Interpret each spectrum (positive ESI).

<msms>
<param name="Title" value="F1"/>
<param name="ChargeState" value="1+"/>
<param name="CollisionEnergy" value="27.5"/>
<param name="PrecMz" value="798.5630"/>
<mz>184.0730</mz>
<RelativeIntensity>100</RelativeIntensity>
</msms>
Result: [M+H]+ of PC 36:4;O, C44H80NO9P. Elutes at 12.7 min.

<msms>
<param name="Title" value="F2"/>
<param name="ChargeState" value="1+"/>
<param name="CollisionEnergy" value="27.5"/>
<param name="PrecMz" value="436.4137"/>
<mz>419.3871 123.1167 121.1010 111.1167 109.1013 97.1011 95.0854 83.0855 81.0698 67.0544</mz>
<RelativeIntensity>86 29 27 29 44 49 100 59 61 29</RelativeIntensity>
<ann>"C28H51O2+ loss of NH3" "C9H15+" "C9H13+" "C8H15+" "C8H13+" "C7H13+" "C7H11+" "C6H11+" "C6H9+" "C5H7+"</ann>
</msms>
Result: Tentative composition C28H54NO2+. Elutes at 12.7 min.

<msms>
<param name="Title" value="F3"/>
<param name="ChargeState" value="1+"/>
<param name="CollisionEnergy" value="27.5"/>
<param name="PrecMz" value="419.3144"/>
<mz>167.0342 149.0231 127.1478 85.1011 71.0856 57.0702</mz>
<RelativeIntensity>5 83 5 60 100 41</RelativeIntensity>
<ann>"C8H7O4+" "C8H5O3+" "C9H19+" "C6H13+" "C5H11+" "C4H9+"</ann>
</msms>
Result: Best formula C26H42O4 as [M+H]+; not identified further. Elutes at 12.8 min.

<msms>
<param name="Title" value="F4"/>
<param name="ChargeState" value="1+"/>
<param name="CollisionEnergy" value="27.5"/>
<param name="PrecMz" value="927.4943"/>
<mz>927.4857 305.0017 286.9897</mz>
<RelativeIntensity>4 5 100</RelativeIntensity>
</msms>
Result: No annotation. Elutes at 12.8 min.

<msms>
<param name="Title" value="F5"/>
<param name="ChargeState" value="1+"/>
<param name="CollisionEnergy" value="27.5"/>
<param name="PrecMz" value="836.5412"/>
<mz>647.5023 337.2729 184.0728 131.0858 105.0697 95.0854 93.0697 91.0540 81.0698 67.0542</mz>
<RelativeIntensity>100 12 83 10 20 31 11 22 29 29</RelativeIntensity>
<ann>"" "C21H37O3+" "" "C10H11+" "C8H9+" "C7H11+" "C7H9+" "C7H7+" "C6H9+" "C5H7+"</ann>
</msms>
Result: Fragments are those of a phosphatidylglycerol (or its isomer BMP). Mass fits PG 40:8, C46H75O10P, as [M+NH4]+. Elutes at 12.8 min.

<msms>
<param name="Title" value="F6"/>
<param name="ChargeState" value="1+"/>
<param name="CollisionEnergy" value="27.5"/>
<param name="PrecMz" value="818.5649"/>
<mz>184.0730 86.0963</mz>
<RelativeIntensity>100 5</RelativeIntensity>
<ann>"" "C5H12N+"</ann>
</msms>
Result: Composition C47H81NO8P+; not identified further. Likely class: Glycerophospholipids. Elutes at 12.8 min.

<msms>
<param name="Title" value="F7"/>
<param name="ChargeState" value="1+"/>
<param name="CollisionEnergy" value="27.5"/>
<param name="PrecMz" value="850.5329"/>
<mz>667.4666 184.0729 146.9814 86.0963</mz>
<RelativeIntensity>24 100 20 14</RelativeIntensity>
<ann>"" "" "C2H5NaO4P+" "C5H12N+"</ann>
</msms>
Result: Composition C48H78NNaO8P+; not identified further. Likely class: Glycerophospholipids. Elutes at 12.8 min.

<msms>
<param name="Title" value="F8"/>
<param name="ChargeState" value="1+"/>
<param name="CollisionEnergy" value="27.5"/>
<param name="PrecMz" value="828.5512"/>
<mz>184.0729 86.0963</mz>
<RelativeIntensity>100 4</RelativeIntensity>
<ann>"" "C5H12N+"</ann>
</msms>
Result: C48H79NO8P+; most likely C48H78NO8P as [M+H]+. No structure assigned. Likely class: Glycerophospholipids. Elutes at 12.8 min.

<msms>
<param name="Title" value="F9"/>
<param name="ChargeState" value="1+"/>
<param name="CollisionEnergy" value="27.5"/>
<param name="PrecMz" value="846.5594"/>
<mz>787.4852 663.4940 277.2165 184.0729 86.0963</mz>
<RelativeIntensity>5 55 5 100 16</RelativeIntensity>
<ann>"C43H73NaO9P+ loss of C3H9N" "" "C18H29O2+" "" "C5H12N+"</ann>
</msms>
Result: Composition C46H82NNaO9P+; not identified further. Another ion of the same compound would help confirm this. Elutes at 12.8 min.

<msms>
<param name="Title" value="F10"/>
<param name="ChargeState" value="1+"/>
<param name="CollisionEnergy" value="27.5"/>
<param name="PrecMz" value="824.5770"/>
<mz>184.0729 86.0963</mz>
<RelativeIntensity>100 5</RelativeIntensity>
<ann>"" "C5H12N+"</ann>
</msms>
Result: Composition C44H84NNaO9P+; not identified further. Likely class: Glycerophospholipids. Another ion of the same compound would help confirm this. Elutes at 12.8 min.

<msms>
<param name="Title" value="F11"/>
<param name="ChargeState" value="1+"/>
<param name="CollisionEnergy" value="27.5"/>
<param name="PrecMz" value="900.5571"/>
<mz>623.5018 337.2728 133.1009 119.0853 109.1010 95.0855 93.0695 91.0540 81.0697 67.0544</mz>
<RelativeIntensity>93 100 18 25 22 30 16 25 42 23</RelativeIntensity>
<ann>"" "C21H37O3+" "C10H13+" "C9H11+" "C8H13+" "C7H11+" "C7H9+" "C7H7+" "C6H9+" "C5H7+"</ann>
</msms>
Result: Level 3: PI 38:6 | C47H79O13P | [M+NH4]+. Elutes at 12.8 min.

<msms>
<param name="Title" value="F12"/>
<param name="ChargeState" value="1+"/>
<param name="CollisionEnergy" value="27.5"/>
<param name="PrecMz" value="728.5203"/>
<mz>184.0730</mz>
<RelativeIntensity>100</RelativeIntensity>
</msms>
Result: [M+H]+ of PC 32:3, C40H74NO8P. Elutes at 12.9 min.

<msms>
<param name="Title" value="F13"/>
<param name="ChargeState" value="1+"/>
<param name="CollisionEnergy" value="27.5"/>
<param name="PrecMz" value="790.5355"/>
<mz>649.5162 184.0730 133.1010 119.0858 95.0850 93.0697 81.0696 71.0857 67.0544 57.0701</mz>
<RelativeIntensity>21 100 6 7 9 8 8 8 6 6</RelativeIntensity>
<ann>"" "" "C10H13+" "C9H11+" "C7H11+" "C7H9+" "C6H9+" "C5H11+" "C5H7+" "C4H9+"</ann>
</msms>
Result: Composition C45H77NO8P+; not identified further. Likely class: Glycerophospholipids. Elutes at 12.9 min.

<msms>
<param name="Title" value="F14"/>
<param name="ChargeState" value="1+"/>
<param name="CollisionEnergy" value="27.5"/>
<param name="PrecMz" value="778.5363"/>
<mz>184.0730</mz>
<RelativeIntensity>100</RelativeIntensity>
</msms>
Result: C44H77NO8P+; most likely C44H76NO8P as [M+H]+. No structure assigned. Likely class: Glycerophospholipids. Elutes at 12.9 min.

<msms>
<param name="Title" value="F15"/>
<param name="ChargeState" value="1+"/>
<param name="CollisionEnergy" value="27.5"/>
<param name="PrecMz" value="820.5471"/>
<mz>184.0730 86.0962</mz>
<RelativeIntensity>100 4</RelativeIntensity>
<ann>"" "C5H12N+"</ann>
</msms>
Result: Composition C44H80NNaO9P+; not identified further. Likely class: Glycerophospholipids. Another ion of the same compound would help confirm this. Elutes at 12.9 min.

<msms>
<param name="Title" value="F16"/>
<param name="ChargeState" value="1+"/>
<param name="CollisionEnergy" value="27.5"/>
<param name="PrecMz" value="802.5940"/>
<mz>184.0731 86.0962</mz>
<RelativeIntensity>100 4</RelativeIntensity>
<ann>"" "C5H12N+"</ann>
</msms>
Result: [M+H]+ of PC 36:2;O, C44H84NO9P. Elutes at 13.0 min.

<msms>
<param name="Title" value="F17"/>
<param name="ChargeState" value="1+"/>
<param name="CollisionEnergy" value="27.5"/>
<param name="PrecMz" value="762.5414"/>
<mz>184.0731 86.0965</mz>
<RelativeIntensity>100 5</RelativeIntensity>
<ann>"" "C5H12N+"</ann>
</msms>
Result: [M+H]+ of PC O-36:7, C44H76NO7P (rule-based lipid annotation). Sum composition; the individual chains are not resolved. Elutes at 13.0 min.

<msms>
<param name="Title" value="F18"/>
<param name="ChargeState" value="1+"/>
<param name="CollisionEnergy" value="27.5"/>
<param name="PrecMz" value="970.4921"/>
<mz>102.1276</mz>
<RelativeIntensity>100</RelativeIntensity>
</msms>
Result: Unassigned. Elutes at 13.1 min.

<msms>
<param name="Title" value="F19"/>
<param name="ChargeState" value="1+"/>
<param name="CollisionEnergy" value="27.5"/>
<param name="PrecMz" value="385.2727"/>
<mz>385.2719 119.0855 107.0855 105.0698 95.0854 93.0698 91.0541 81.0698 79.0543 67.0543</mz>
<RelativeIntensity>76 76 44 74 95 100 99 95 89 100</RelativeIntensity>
<ann>"C25H37O3+ (precursor)" "C9H11+" "C8H11+" "C8H9+" "C7H11+" "C7H9+" "C7H7+" "C6H9+" "C6H7+" "C5H7+"</ann>
</msms>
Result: Composition C25H37O3+; not identified further. Elutes at 13.1 min.

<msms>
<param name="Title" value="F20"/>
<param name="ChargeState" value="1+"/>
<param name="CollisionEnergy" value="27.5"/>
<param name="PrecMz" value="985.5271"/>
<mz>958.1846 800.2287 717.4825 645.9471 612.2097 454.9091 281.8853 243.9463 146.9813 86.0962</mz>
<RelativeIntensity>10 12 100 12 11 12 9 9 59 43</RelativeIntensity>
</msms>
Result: Unassigned. Elutes at 13.1 min.

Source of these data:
MS platform: Thermo Q Exactive Orbitrap
Sample: method: positive mode; run type: pooled QC; material: Heart; sample source: Heart; chromatography: Reversed phase; Imtakt Cadenza CD-C18 (150 x 2.1mm, 3um); treatment: Control Diet
Data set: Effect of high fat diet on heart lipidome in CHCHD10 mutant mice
